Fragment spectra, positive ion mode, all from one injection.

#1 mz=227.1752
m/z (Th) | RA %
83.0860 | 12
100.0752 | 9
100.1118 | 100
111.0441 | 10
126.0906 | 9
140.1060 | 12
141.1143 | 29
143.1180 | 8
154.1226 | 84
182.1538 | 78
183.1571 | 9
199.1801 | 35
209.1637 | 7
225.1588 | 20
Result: Composition C12H23N2O2+; not identified further. RT 3.6 min.
Fragment ions: 83.0860 C6H11+ (C6H12N2O2 lost); 100.0752 C5H10NO+ (C7H13NO lost); 100.1118 C6H14N+ (C6H9NO2 lost); 111.0441 C6H7O2+ (C6H16N2 lost); 126.0906 C7H12NO+ (C5H11NO lost); 140.1060 C8H14NO+ (C4H9NO lost); 154.1226 C9H16NO+ (C3H7NO lost); 182.1538 C11H20NO+ (CH3NO lost); 199.1801 C11H23N2O+ (CO lost); 209.1637 C12H21N2O+ (H2O lost)

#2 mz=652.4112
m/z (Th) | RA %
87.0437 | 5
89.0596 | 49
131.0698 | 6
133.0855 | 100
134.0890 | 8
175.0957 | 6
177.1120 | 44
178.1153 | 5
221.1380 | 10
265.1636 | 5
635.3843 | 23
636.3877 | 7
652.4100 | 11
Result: Tentative: HO-PEG14-OH (C28H58O15, [M+NH4]+), OCCOCCOCCOCCOCCOCCOCCOCCOCCOCCOCCOCCOCCOCCO, or a close isomer. RT 3.6 min.
Fragment ions: 87.0437 C4H7O2+; 89.0596 C4H9O2+; 131.0698 C6H11O3+; 133.0855 C6H13O3+; 175.0957 C8H15O4+; 177.1120 C8H17O4+; 221.1380 C10H21O5+; 652.4100 C28H62NO15+ (precursor)

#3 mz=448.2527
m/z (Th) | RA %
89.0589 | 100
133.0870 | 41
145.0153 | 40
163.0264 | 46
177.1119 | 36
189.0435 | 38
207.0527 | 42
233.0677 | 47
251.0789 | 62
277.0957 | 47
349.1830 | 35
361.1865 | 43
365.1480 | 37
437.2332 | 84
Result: No confident match or formula. RT 4.2 min.

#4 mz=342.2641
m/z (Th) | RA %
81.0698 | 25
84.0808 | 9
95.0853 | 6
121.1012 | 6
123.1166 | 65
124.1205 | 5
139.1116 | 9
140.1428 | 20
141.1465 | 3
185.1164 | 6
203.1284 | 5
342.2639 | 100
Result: Composition C19H36NO4+; not identified further. Class: Fatty Acyls. RT 4.2 min.
Fragment ions: 81.0698 C6H9+; 84.0808 C5H10N+; 95.0853 C7H11+; 121.1012 C9H13+; 123.1166 C9H15+; 139.1116 C9H15O+; 140.1428 C9H18N+; 185.1164 C10H17O3+ (C9H19NO lost); 203.1284 C10H19O4+ (C9H17N lost); 342.2639 C19H36NO4+ (precursor)

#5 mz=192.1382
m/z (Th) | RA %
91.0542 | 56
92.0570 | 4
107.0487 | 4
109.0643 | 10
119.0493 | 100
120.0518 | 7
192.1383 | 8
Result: Composition C12H18NO+; not identified further. Class: Benzene and substituted derivatives. RT 4.8 min.
Fragment ions: 91.0542 C7H7+ (C5H11NO lost); 107.0487 C7H7O+ (C5H11N lost); 109.0643 C7H9O+ (C5H9N lost); 119.0493 C8H7O+ (C4H11N lost); 192.1383 C12H18NO+ (precursor)

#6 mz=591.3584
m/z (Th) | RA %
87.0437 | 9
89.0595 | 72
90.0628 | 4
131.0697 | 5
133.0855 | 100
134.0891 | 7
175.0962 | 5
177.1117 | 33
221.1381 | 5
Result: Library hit: HO-PEG13-OH; C26H54O14; [M+H]+; OCCOCCOCCOCCOCCOCCOCCOCCOCCOCCOCCOCCOCCO. RT 3.5 min.
Fragment ions: 87.0437 C4H7O2+; 89.0595 C4H9O2+; 131.0697 C6H11O3+; 133.0855 C6H13O3+; 175.0962 C8H15O4+; 177.1117 C8H17O4+; 221.1381 C10H21O5+

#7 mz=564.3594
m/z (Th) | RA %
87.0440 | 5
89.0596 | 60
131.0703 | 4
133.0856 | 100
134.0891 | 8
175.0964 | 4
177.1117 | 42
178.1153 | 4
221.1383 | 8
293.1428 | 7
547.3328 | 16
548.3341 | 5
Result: Neutral formula C24H50O13 ([M+NH4]+); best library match dodecaethylene glycol, SMILES OCCOCCOCCOCCOCCOCCOCCOCCOCCOCCOCCOCCO. A positional isomer or stereoisomer could give the same spectrum. Belongs to Organooxygen compounds. RT 3.4 min.
Fragment ions: 87.0440 C4H7O2+; 89.0596 C4H9O2+; 131.0703 C6H11O3+; 133.0856 C6H13O3+; 175.0964 C8H15O4+; 177.1117 C8H17O4+; 221.1383 C10H21O5+; 547.3328 C24H51O13+ (NH3 lost)

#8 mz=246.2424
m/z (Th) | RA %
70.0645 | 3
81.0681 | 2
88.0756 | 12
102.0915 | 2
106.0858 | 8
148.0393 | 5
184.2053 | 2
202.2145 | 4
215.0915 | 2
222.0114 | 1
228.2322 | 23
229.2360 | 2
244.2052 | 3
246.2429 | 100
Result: Composition C14H32NO2+; not identified further. RT 4.6 min.
Fragment ions: 184.2053 C12H26N+ (C2H6O2 lost); 228.2322 C14H30NO+ (H2O lost); 246.2429 C14H32NO2+ (precursor)

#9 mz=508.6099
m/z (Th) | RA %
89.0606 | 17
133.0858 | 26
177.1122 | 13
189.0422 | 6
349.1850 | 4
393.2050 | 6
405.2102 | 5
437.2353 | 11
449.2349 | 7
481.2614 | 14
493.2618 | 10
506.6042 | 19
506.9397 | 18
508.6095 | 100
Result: No confident match or formula. RT 4.3 min.

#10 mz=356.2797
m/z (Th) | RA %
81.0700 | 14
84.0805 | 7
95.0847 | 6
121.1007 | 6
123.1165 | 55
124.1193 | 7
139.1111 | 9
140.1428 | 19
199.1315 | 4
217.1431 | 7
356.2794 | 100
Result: Likely formula C20H37NO4 ([M+H]+, ion C20H38NO4+). Class: Fatty Acyls. RT 4.8 min.
Fragment ions: 81.0700 C6H9+; 84.0805 C5H10N+; 95.0847 C7H11+; 121.1007 C9H13+; 123.1165 C9H15+; 139.1111 C9H15O+; 140.1428 C9H18N+; 217.1431 C11H21O4+ (C9H17N lost); 356.2794 C20H38NO4+ (precursor)
Structure candidates for C20H37NO4 [M+H]+, most likely first: 0.20 COC(=O)CCCCCCCCC(=O)OC1CC(C)(C)NC(C)(C)C1 (in silico); 0.80 something else

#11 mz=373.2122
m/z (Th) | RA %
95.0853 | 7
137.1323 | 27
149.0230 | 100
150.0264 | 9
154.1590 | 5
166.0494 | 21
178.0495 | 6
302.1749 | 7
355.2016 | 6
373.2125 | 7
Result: Likely formula C21H28N2O4 ([M+H]+, ion C21H29N2O4+). Class: Benzene and substituted derivatives. RT 4.5 min.
Fragment ions: 95.0853 C7H11+; 137.1323 C10H17+; 149.0230 C8H5O3+; 154.1590 C10H20N+; 166.0494 C8H8NO3+; 178.0495 C9H8NO3+ (C12H21NO lost); 302.1749 C18H24NO3+ (C3H5NO lost); 355.2016 C21H27N2O3+ (H2O lost); 373.2125 C21H29N2O4+ (precursor)

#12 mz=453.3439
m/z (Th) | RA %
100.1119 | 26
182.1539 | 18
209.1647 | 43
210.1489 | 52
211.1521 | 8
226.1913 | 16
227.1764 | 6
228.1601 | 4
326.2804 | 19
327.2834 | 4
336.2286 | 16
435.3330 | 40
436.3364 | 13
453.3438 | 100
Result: Composition C24H45N4O4+; not identified further. Class: Lactams. RT 3.5 min.
Fragment ions: 100.1119 C6H14N+; 182.1539 C11H20NO+; 209.1647 C12H21N2O+; 210.1489 C12H20NO2+; 226.1913 C12H24N3O+; 228.1601 C12H22NO3+; 326.2804 C18H36N3O2+ (C6H9NO2 lost); 336.2286 C18H30N3O3+ (C6H15NO lost); 435.3330 C24H43N4O3+ (H2O lost); 453.3438 C24H45N4O4+ (precursor)

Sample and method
Source given for the study: Marine Sediment
Mass spectrometer: impact
Sample metadata: extract: 50% methanol; method: C18 RP-UHPLC, positive mode, Bruker maXis Impact; material: marine reef sediment
Dataset: SEED Sediment Samples Dec 2018
